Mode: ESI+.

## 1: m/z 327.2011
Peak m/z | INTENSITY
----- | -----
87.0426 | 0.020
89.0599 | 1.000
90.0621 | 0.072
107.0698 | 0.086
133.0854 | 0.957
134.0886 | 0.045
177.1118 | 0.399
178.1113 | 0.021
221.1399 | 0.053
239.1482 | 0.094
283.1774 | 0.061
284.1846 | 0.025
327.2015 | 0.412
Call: The ion is C14H31O8+. Class: Organooxygen compounds. (p = 1.00). tR 0.6 min.

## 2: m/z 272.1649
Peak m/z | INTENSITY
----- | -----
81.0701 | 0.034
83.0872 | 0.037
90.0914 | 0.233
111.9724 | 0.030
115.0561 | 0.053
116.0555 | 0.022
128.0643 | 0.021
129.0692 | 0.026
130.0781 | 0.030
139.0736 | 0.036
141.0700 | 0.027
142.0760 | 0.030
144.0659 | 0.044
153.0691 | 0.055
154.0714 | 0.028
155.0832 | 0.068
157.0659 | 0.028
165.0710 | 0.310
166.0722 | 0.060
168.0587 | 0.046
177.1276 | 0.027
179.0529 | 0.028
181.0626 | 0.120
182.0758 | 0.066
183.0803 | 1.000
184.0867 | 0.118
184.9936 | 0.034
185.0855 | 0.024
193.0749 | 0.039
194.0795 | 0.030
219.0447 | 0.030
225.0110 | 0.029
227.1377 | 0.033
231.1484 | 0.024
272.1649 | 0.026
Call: Ion C17H22NO2+, likely [M+H]+ of C17H21NO2; structure open. Class: Benzene and substituted derivatives. (p = 0.91). tR 2.6 min.
Structure candidates for C17H21NO2 [M+H]+, most likely first: 4-[2-(dimethylamino)ethoxy-phenylmethyl]phenol, CN(C)CCOC(c1ccccc1)c1ccc(O)cc1 (in silico): 13%; something else: 87%

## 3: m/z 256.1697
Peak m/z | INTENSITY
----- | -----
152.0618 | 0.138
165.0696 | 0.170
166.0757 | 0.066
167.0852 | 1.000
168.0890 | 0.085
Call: The ion is C17H22NO+. (p = 1.00). tR 2.9 min.

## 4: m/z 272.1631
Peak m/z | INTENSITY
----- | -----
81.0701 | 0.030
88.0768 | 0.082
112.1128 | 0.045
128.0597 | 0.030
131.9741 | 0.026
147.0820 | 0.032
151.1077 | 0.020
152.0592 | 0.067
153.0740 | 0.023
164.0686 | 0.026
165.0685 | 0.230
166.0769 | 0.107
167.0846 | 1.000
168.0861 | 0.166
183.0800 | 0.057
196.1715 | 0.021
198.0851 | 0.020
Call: The ion is C17H22NO2+. (p = 1.00). tR 3.0 min.

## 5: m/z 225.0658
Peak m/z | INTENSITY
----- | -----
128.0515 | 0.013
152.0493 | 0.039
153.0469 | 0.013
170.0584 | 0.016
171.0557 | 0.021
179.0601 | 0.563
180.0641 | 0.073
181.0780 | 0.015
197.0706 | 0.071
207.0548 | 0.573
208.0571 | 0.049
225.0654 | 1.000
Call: [M+H]+, C13H8N2O2, O=C(O)c1cccc2nc3ccccc3nc12, phenazine-1-carboxylic acid [level 2]. Belongs to Organoheterocyclic compounds > Diazanaphthalenes. tR 3.1 min.

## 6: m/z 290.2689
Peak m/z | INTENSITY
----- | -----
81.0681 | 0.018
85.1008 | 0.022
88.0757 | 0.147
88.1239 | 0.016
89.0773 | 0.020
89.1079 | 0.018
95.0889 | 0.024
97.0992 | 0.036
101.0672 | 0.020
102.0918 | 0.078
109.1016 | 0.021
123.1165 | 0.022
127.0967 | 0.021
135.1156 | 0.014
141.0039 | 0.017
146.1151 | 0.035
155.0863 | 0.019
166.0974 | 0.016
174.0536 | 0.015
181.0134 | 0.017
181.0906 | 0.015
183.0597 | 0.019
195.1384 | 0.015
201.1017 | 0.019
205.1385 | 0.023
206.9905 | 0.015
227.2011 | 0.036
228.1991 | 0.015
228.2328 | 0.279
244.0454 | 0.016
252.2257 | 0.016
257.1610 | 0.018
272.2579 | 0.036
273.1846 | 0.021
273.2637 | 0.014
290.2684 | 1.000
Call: The ion is C16H36NO3+. (p = 0.97). tR 3.2 min.
Structure candidates, most likely first: 16-hydroxypalmitic acid, O=C(O)CCCCCCCCCCCCCCCO as [M+NH4]+: 26%; 2-[decyl-[2-(2-hydroxyethoxy)ethyl]amino]ethanol, CCCCCCCCCCN(CCO)CCOCCO as [M+H]+: 6%; hydroxyhexadecanoate, CCCCCCCCCCCCCCC(O)C(=O)O as [M+NH4]+: 4%; N,N-bis(2-hydroxyethyl)dodecan-1-amine oxide, CCCCCCCCCCCC[N+]([O-])(CCO)CCO as [M+H]+: 3%; something else: 61%

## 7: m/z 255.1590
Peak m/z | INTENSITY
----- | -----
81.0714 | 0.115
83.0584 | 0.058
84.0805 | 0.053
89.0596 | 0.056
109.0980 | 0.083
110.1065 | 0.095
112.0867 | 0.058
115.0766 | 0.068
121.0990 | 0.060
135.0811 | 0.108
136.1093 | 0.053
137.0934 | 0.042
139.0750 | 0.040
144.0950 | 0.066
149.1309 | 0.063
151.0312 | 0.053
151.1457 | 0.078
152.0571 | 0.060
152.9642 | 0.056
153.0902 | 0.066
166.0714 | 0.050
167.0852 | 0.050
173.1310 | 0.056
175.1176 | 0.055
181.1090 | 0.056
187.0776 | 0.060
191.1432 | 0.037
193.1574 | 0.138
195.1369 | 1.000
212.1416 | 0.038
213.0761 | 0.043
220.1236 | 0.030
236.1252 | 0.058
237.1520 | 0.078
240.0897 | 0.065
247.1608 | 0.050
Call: The ion is C14H23O4+. (p = 0.93). tR 3.2 min.
Structure candidates for C14H22O4 [M+H]+, most likely first: (6-heptyl-5-oxo-2H-pyran-2-yl) acetate, CCCCCCCC1OC(OC(C)=O)C=CC1=O: 11%; something else: 89%

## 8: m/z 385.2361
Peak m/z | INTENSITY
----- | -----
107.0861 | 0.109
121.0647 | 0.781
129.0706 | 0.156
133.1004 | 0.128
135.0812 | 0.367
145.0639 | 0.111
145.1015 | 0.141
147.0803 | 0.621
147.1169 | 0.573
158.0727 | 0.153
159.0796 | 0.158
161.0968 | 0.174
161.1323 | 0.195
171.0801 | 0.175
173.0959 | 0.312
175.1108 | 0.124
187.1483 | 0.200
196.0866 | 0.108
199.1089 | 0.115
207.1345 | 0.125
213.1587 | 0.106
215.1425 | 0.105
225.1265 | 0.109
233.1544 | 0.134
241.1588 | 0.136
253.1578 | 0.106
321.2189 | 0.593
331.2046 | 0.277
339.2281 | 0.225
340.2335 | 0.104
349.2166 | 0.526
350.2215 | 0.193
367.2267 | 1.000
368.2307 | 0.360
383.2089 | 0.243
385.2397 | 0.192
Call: The ion is C24H33O4+. (p = 1.00). tR 3.3 min.

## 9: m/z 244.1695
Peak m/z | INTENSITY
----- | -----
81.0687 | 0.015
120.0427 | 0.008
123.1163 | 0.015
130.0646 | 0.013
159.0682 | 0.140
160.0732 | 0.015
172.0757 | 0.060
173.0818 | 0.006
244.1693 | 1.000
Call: [M+H]+ of C16H21NO: HHQ, CCCCCCCc1cc(=O)c2ccccc2[nH]1. Class: Quinolines and derivatives. (p = 0.98). tR 3.6 min.
Structure candidates for C16H21NO [M+H]+, most likely first: HHQ, CCCCCCCc1cc(=O)c2ccccc2[nH]1: 98%; something else: 2%

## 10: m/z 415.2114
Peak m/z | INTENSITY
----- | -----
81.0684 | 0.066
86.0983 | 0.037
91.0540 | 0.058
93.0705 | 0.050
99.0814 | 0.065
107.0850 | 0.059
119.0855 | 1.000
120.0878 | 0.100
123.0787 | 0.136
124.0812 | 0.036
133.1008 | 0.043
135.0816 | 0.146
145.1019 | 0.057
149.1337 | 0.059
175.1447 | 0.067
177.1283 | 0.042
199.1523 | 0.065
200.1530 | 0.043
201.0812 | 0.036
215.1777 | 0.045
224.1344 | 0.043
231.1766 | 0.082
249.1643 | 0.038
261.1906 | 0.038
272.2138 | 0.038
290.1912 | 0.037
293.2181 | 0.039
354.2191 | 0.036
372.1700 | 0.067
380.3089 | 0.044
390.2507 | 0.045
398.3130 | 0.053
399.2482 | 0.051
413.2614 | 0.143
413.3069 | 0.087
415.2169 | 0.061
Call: The ion is C24H31O6+. (p = 0.98). tR 3.8 min.

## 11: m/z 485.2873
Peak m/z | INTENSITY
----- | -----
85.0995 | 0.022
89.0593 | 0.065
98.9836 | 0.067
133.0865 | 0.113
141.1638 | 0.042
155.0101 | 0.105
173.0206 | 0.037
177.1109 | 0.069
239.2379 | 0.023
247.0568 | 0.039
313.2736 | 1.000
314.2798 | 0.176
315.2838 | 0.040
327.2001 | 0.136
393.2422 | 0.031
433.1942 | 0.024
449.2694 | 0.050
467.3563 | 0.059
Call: C22H45O9P, [M+H]+: LPG 16:0 or an isomer (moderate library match). Compound class: lysophosphatidylglycerol. tR 4.0 min.

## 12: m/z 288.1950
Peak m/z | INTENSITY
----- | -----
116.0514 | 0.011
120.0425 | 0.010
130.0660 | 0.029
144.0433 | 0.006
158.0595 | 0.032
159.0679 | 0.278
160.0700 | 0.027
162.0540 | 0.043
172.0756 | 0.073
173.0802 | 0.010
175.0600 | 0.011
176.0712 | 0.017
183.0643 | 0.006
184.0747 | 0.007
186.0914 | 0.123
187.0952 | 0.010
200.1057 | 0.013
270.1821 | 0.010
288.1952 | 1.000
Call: The ion is C18H26NO2+. Class: Quinolines and derivatives. (p = 1.00). tR 4.2 min.

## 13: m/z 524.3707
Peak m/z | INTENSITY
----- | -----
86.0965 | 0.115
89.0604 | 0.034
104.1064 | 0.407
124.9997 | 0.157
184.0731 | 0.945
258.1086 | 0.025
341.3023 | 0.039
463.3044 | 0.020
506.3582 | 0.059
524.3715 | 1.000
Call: [M+H]+ of LPC 18:0, C26H54NO7P (rule-based lipid annotation). tR 5.2 min.

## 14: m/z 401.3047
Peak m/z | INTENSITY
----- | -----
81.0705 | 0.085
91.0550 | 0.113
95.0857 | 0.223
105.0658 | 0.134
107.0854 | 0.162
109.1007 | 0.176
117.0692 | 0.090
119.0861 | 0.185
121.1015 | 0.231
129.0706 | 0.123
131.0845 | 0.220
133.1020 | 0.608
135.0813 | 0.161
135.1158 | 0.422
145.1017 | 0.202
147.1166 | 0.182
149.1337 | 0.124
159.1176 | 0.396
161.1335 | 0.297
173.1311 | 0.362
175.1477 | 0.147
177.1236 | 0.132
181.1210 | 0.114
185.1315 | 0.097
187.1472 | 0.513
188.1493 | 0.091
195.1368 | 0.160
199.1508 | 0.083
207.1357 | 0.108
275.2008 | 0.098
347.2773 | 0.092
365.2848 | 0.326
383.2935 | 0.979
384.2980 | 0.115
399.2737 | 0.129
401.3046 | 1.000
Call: The ion is C26H41O3+. (p = 1.00). tR 5.4 min.
Structure candidates, most likely first: Inecalcitol, CC(CC#CC(C)(C)O)C1CCC2C(=CC=C3CC(O)CC(O)C3)CCCC21C as [M+H]+: 18%; CCC1C(=O)C2C3CCC(C(C)CCC(=O)O)C3(C)CCC2C2(C)CCC(O)CC12 as [M+H-H2O]+: 17%; CC=C1C(=O)C2C(CCC3(C)C(C(C)CCC(=O)O)CCC23)C2(C)CCCCC12 as [M+H]+: 4%; CC(CCC(=O)O)C1CCC2C1(C)CCC13CC21C(O)C(C)C1CC(O)CCC13C as [M+H-H2O]+: 4%; something else: 57%

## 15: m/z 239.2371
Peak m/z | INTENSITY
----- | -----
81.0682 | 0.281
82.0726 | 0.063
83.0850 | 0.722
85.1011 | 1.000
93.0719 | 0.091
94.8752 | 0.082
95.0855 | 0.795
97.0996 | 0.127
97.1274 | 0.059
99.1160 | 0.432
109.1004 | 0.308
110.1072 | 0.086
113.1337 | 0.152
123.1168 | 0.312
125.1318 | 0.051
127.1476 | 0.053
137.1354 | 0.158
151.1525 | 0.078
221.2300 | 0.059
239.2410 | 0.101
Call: The ion is C16H31O+. Class: Fatty Acyls. (p = 1.00). tR 6.6 min.

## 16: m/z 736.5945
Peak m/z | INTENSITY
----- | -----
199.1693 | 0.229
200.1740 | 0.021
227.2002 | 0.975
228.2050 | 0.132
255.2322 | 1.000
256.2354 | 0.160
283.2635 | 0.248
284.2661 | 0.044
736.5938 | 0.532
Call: Ion C40H82NO10+, likely [M+NH4]+ of C40H78O10; structure open. (p = 0.92). tR 8.2 min.
Structure candidates for C40H78O10 [M+NH4]+, most likely first: CCCCCCCCCCCCCC(=O)OCCOCCOCCOCCOCCOCCOCCOC(=O)CCCCCCCCCCC (in silico): 19%; something else: 81%

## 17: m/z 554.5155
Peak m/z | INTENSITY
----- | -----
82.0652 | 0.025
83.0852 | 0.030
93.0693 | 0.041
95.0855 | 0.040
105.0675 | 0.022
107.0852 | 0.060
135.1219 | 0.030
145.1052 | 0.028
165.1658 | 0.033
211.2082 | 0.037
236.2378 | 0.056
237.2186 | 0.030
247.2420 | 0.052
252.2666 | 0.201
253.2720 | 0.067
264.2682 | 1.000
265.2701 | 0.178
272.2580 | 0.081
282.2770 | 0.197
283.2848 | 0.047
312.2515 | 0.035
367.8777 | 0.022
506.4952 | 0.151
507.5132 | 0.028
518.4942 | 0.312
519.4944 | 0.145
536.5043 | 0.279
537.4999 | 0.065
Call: Ion C34H68NO4+, likely [M+H]+ of C34H67NO4; structure open. (p = 0.95). tR 8.5 min.

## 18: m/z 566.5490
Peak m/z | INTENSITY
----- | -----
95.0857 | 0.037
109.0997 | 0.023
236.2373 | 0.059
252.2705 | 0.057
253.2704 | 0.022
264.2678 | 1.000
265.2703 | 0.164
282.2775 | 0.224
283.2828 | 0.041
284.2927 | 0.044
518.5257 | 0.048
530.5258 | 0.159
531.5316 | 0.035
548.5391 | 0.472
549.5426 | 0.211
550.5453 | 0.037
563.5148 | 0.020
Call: Cer 18:1;O2/18:0, C36H71NO3, [M+H]+; ceramide by its class-specific fragments. Double-bond positions are not determined. tR 9.6 min.

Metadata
Sample origin: Homo sapiens
MS platform: maXis
Preparation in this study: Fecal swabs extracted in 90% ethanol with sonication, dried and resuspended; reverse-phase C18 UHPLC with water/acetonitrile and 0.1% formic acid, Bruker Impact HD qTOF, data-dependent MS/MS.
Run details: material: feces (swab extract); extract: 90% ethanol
Title: AMG 500 09202016
Keywords: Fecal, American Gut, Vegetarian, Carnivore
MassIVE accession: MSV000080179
